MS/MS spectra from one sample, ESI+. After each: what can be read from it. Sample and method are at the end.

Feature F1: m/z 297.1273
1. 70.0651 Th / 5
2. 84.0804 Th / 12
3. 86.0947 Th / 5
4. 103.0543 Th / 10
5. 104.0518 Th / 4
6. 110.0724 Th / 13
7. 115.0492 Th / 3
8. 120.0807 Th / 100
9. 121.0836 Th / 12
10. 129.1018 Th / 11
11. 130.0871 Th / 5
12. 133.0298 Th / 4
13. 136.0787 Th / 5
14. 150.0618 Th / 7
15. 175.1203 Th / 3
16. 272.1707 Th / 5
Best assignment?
C14H20N2O3S, [M+H]+: H-Phe-Met-OH or an isomer (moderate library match). CSCCC(NC(=O)C(N)Cc1ccccc1)C(=O)O. Belongs to Organic acids and derivatives > Carboxylic acids and derivatives. RT = 151 s.
Annotated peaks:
- m/z 70.0651 C4H8N+
- m/z 84.0804 C5H10N+
- m/z 103.0543 C8H7+
- m/z 104.0518 C4H10NS+
- m/z 136.0787 C5H14NOS+

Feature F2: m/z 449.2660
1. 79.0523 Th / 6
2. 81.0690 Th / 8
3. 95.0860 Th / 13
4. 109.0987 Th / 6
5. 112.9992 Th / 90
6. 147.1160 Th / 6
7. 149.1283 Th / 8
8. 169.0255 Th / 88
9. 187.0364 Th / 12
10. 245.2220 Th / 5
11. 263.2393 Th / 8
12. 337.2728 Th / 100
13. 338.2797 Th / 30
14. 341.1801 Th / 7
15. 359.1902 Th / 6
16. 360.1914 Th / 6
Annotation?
Ion C22H42O7P+, likely [M+H]+ of C22H41O7P; structure open. Likely class: Glycerophospholipids. Estimated probability 0.94. RT = 408 s.
Candidates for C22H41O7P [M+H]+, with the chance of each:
- CCCCCC=CCC=CCCCCCCCC(=O)OCC(O)COP(=O)(O)OC, p=44%
- CCCCCC=CCC=CCCCCCCCC(=O)OC(CO)COP(=O)(O)OC (in silico), p=5%
- not listed, p=51%
Annotated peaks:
- m/z 81.0690 C6H9+
- m/z 95.0860 C7H11+
- m/z 112.9992 CH6O4P+
- m/z 147.1160 C11H15+
- m/z 169.0255 C4H10O5P+
- m/z 187.0364 C4H12O6P+
- m/z 337.2728 C21H37O3+

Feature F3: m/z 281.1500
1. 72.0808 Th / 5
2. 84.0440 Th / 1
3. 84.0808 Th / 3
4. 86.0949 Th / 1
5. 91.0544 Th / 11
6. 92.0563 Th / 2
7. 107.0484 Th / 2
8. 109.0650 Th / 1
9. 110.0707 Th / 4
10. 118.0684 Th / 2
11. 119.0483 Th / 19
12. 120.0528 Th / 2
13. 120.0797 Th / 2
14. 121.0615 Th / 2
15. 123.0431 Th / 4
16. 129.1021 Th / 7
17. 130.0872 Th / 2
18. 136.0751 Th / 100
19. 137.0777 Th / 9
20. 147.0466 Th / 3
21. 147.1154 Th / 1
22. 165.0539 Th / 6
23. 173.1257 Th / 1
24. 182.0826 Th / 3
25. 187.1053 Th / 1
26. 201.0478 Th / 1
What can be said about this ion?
Ion C14H21N2O4+, likely [M+H]+ of C14H20N2O4; structure open. Likely class: Carboxylic acids and derivatives. Estimated probability 0.99. RT = 39 s.
Candidates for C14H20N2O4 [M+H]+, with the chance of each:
- CCCC(N)C(=O)NC(Cc1ccc(O)cc1)C(=O)O, p=11%
- Tyrosyl-Valine, CC(C)C(NC(=O)C(N)Cc1ccc(O)cc1)C(=O)O, p=5%
- CCC(CN)C(=O)NC(Cc1ccc(O)cc1)C(=O)O, p=3%
- not listed, p=81%
Annotated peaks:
- m/z 72.0808 C4H10N+
- m/z 91.0544 C7H7+
- m/z 119.0483 C8H7O+
- m/z 136.0751 C8H10NO+
- m/z 165.0539 C9H9O3+

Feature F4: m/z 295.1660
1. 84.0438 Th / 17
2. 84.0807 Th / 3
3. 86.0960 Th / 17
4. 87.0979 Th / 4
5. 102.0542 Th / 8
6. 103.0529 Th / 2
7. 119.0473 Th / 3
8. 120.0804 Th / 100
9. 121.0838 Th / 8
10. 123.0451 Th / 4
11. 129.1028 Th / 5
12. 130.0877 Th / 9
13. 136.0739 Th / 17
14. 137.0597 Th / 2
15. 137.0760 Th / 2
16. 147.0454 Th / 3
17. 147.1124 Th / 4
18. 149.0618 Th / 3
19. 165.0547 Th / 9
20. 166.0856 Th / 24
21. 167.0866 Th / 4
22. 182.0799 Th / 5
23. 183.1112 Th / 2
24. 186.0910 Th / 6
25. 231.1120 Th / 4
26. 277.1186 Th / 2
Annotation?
Ion C15H23N2O4+, likely [M+H]+ of C15H22N2O4; structure open. Likely class: Carboxylic acids and derivatives. Estimated probability 0.78. RT = 69 s.
Candidates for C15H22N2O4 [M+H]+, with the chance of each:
- 2-(6-aminohexanoylamino)-3-(4-hydroxyphenyl)propanoic acid, NCCCCCC(=O)NC(Cc1ccc(O)cc1)C(=O)O, p=14%
- H-Leu-Tyr-OH, CC(C)CC(N)C(=O)NC(Cc1ccc(O)cc1)C(=O)O, p=13%
- Ile-Tyr, CCC(C)C(N)C(=O)NC(Cc1ccc(O)cc1)C(=O)O, p=4%
- not listed, p=69%
Annotated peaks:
- m/z 84.0438 C4H6NO+
- m/z 86.0960 C5H12N+
- m/z 102.0542 C4H8NO2+
- m/z 147.1124 C6H15N2O2+
- m/z 165.0547 C9H9O3+
- m/z 166.0856 C9H12NO2+
- m/z 182.0799 C9H12NO3+
- m/z 186.0910 C12H12NO+
- m/z 231.1120 C13H15N2O2+ loss of C2H8O2

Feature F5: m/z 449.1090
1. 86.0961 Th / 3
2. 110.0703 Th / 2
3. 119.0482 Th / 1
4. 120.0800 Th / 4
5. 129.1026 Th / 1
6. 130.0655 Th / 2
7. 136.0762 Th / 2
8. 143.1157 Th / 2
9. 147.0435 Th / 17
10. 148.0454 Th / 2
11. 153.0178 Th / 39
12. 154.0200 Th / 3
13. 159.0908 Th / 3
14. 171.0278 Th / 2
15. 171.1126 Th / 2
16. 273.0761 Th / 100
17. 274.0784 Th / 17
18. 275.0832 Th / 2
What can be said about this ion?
Composition C21H21O11+; not identified further. Likely class: Flavonoids. Estimated probability 0.98. RT = 213 s.
Annotated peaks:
- m/z 147.0435 C9H7O2+
- m/z 153.0178 C7H5O4+
- m/z 273.0761 C15H13O5+

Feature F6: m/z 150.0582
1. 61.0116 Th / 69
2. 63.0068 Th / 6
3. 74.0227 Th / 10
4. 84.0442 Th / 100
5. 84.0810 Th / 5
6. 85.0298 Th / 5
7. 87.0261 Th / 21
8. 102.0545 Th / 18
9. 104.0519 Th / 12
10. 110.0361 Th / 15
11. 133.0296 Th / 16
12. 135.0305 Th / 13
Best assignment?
Composition C5H12NO2S+; not identified further. Likely class: Carboxylic acids and derivatives. Estimated probability 1.00. RT = 16 s.
Annotated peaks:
- m/z 74.0227 C2H4NO2+ loss of C3H8S
- m/z 84.0442 C4H6NO+ loss of CH6OS
- m/z 84.0810 C5H10N+ loss of H2O2S
- m/z 87.0261 C4H7S+ loss of CH5NO2
- m/z 102.0545 C4H8NO2+ loss of CH4S
- m/z 104.0519 C4H10NS+ loss of CH2O2

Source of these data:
Organism or sample type: Mus musculus
MS platform: impact
This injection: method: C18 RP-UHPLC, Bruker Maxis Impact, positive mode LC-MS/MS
Keywords: GNPS, Metabolomics, mus musculus
